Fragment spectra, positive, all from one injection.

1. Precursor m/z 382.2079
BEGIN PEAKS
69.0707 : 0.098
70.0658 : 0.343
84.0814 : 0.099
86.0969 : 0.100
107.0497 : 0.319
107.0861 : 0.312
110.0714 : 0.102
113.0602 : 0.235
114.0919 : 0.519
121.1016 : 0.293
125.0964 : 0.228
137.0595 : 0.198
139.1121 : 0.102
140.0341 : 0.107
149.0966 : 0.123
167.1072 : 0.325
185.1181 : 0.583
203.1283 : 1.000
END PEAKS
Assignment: Ion formula C16H32NO9+; adduct and structure open. Estimated probability 1.00. Retention 5.8 min.

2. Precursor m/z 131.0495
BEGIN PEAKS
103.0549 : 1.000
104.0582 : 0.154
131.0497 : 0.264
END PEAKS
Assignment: Ion formula C9H7O+; adduct and structure open. Estimated probability 1.00. Retention 5.8 min.
Ranked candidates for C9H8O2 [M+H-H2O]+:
Cinnamic acid, O=C(O)C=Cc1ccccc1 (30%)
something else (70%)

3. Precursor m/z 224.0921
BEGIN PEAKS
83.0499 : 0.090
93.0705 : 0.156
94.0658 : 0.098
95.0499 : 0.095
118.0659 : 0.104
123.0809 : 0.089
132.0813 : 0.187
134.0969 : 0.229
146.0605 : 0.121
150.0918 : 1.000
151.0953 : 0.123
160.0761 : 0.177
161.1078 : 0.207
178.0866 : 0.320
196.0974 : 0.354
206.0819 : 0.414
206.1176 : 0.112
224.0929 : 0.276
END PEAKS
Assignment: Assigned ions: 206.0819 C11H12NO3+, 150.0918 C9H12NO+. Ion formula C11H14NO4+; adduct and structure open. Estimated probability 1.00. Retention 5.8 min.

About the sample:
Source: Cyrtopodium glutiniferum
Mass spectrometer: Q Exactive Plus
Preparation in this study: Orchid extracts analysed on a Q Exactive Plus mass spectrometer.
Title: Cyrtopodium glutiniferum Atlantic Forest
